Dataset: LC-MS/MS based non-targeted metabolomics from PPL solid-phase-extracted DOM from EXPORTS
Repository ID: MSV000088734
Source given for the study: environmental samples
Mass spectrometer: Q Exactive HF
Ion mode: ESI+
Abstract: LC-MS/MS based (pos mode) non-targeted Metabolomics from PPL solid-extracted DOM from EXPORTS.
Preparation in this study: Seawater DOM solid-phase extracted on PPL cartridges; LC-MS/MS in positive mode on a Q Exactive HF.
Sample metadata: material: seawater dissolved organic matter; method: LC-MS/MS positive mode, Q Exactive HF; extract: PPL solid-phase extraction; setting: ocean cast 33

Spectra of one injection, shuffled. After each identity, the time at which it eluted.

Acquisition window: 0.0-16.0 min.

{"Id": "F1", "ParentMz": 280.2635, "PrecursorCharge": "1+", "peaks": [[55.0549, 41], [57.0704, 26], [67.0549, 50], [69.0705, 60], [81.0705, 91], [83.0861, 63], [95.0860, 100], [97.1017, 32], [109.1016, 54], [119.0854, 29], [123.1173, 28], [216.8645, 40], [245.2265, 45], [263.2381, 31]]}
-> Composition C18H34NO+; not identified further. Likely class: Fatty Acyls. RT 10.1 min.
Assigned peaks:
- 55.0549 = C4H7+
- 57.0704 = C4H9+
- 67.0549 = C5H7+
- 69.0705 = C5H9+
- 81.0705 = C6H9+
- 83.0861 = C6H11+
- 95.0860 = C7H11+
- 97.1017 = C7H13+
- 109.1016 = C8H13+
- 119.0854 = C9H11+
- 123.1173 = C9H15+
- 245.2265 = C18H29+
- 263.2381 = C18H31O+

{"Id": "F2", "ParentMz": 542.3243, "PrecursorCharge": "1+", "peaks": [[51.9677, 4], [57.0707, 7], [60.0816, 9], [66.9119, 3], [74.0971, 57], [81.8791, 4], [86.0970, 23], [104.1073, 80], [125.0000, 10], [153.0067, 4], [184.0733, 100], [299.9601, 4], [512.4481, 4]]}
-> Fragments are those of a lysophosphatidylcholine. Mass fits LPC 20:5, C28H48NO7P, as [M+H]+. Double-bond position and branching are not determined. RT 9.3 min.
Assigned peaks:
- 57.0707 = C4H9+
- 60.0816 = C3H10N+
- 74.0971 = C4H12N+
- 86.0970 = C5H12N+
- 104.1073 = C5H14NO+
- 125.0000 = C2H6O4P+
- 184.0733 = C5H15NO4P+

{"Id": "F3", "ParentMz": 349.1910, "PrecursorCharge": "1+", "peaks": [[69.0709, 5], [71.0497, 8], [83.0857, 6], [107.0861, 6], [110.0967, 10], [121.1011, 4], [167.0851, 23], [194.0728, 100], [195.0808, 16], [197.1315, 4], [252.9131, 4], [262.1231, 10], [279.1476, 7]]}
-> Composition C22H25N2O2+; not identified further. RT 9.1 min.
Assigned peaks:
- 69.0709 = C5H9+
- 71.0497 = C4H7O+
- 83.0857 = C6H11+
- 107.0861 = C8H11+
- 110.0967 = C7H12N+
- 121.1011 = C9H13+
- 167.0851 = C13H11+
- 194.0728 = C14H10O+•
- 195.0808 = C14H11O+
- 262.1231 = C18H16NO+

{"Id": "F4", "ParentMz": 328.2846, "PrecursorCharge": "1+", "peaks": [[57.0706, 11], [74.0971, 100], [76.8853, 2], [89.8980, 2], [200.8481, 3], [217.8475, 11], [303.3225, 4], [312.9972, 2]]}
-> Composition C19H38NO3+; not identified further. RT 8.6 min.
Assigned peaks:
- 57.0706 = C4H9+
- 74.0971 = C4H12N+

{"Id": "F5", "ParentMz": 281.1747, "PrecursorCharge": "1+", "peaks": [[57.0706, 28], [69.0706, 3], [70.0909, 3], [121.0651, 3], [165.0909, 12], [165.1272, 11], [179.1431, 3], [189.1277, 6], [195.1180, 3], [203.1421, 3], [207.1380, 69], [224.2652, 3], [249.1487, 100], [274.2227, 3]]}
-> Composition C16H25O4+; not identified further. RT 9.0 min.
Assigned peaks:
- 57.0706 = C4H9+
- 165.0909 = C10H13O2+
- 165.1272 = C11H17O+
- 189.1277 = C13H17O+
- 207.1380 = C13H19O2+
- 249.1487 = C15H21O3+

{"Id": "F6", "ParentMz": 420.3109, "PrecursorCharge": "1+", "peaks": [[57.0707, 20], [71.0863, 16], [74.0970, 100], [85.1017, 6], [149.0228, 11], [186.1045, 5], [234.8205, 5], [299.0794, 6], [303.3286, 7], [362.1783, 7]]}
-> Composition C25H42NO4+; not identified further. RT 9.7 min.
Assigned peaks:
- 57.0707 = C4H9+
- 71.0863 = C5H11+
- 74.0970 = C4H12N+
- 85.1017 = C6H13+

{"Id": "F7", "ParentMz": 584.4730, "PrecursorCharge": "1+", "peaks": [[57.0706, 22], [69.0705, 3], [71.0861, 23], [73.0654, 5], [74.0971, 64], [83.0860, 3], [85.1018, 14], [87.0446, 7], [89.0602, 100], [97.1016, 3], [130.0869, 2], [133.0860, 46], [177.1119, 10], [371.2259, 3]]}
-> Composition C30H66NO9+; not identified further. RT 10.9 min.
Assigned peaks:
- 57.0706 = C4H9+
- 71.0861 = C5H11+
- 73.0654 = C4H9O+
- 85.1018 = C6H13+
- 87.0446 = C4H7O2+
- 89.0602 = C4H9O2+
- 133.0860 = C6H13O3+
- 177.1119 = C8H17O4+

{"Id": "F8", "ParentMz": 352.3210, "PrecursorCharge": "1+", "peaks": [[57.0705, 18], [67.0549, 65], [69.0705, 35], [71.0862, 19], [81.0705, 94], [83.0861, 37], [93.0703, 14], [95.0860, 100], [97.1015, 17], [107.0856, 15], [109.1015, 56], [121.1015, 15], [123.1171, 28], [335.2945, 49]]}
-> Composition C22H42NO2+; not identified further. Likely class: Fatty Acyls. RT 10.7 min.
Assigned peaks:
- 57.0705 = C4H9+
- 67.0549 = C5H7+
- 69.0705 = C5H9+
- 71.0862 = C5H11+
- 81.0705 = C6H9+
- 83.0861 = C6H11+
- 93.0703 = C7H9+
- 95.0860 = C7H11+
- 97.1015 = C7H13+
- 107.0856 = C8H11+
- 109.1015 = C8H13+
- 121.1015 = C9H13+
- 123.1171 = C9H15+
- 335.2945 = C22H39O2+

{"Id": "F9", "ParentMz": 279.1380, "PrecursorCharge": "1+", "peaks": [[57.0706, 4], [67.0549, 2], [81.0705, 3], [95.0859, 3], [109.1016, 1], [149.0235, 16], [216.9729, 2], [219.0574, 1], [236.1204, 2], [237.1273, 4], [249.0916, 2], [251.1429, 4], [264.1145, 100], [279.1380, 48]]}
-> Composition C19H19O2+; not identified further. RT 10.3 min.
Assigned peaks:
- 237.1273 = C17H17O+
- 264.1145 = C18H16O2+•
- 279.1380 = precursor

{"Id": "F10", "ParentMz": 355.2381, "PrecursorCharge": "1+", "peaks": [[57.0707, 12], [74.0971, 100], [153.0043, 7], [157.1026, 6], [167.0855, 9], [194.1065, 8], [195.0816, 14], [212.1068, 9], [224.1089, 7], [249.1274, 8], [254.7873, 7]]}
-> Composition C22H31N2O2+; not identified further. RT 8.5 min.
Assigned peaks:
- 57.0707 = C4H9+
- 74.0971 = C4H12N+
- 157.1026 = C12H13+
- 167.0855 = C13H11+
- 195.0816 = C14H11O+
- 212.1068 = C14H14NO+

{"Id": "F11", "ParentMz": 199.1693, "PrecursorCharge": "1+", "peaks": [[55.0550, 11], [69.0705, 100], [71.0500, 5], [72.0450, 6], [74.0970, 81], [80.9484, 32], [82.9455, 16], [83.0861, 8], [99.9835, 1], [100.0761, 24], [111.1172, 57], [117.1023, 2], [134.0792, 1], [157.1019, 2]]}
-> Composition C12H23O2+; not identified further. RT 10.5 min.
Ranked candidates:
- CC(C)C(=O)OCC(C)(C)C(O)C(C)C as [M+H-H2O]+: 12%
- [(E)-6-methylhept-4-enyl] 2-methylpropanoate, CC(C)C=CCCCOC(=O)C(C)C as [M+H]+: 3%
- other: 85%
Assigned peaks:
- 55.0550 = C4H7+
- 69.0705 = C5H9+
- 71.0500 = C4H7O+
- 83.0861 = C6H11+
- 111.1172 = C8H15+

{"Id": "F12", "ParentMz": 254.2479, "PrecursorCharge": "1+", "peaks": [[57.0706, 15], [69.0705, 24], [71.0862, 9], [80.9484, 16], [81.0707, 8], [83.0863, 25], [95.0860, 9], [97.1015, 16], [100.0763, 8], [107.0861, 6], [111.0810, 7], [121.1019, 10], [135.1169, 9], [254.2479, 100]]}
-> Composition C16H32NO+; not identified further. RT 10.0 min.
Assigned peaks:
- 57.0706 = C4H9+
- 69.0705 = C5H9+
- 71.0862 = C5H11+
- 81.0707 = C6H9+
- 83.0863 = C6H11+
- 95.0860 = C7H11+
- 97.1015 = C7H13+
- 100.0763 = C5H10NO+
- 107.0861 = C8H11+
- 111.0810 = C7H11O+
- 121.1019 = C9H13+
- 135.1169 = C10H15+
- 254.2479 = precursor

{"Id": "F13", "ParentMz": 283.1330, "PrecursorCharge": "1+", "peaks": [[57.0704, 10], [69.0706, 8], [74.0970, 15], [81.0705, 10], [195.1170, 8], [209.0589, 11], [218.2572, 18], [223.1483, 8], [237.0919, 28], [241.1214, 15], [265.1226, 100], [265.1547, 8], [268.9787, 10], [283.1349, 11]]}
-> Composition C18H19O3+; not identified further. RT 9.6 min.
Assigned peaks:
- 57.0704 = C4H9+
- 69.0706 = C5H9+
- 81.0705 = C6H9+
- 195.1170 = C15H15+
- 237.0919 = C16H13O2+
- 265.1226 = C18H17O2+
- 283.1349 = precursor

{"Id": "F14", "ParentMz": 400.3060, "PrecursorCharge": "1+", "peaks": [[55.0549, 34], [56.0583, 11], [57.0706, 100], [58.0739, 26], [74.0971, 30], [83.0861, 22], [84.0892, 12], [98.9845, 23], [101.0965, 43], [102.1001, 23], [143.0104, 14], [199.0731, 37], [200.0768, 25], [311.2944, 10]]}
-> Composition C22H42NO5+; not identified further. Likely class: Benzene and substituted derivatives. RT 10.1 min.
Assigned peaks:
- 55.0549 = C4H7+
- 57.0706 = C4H9+
- 83.0861 = C6H11+
- 101.0965 = C6H13O+

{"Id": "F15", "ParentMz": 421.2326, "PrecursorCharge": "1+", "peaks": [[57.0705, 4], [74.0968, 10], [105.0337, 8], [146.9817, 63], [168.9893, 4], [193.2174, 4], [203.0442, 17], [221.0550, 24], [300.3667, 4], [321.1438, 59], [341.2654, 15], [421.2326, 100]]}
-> Ion C18H39NaO7P+, likely [M+Na]+ of C18H39O7P; structure open. Likely class: Organic phosphoric acids and derivatives. RT 10.1 min.
Ranked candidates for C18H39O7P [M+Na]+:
- Tri(butoxyethyl)phosphate, CCCCOCCOP(=O)(OCCOCCCC)OCCOCCCC: 17%
- other: 83%
Assigned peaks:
- 57.0705 = C4H9+
- 105.0337 = C7H5O+
- 146.9817 = C2H5NaO4P+
- 203.0442 = C6H13NaO4P+
- 221.0550 = C6H15NaO5P+
- 421.2326 = precursor
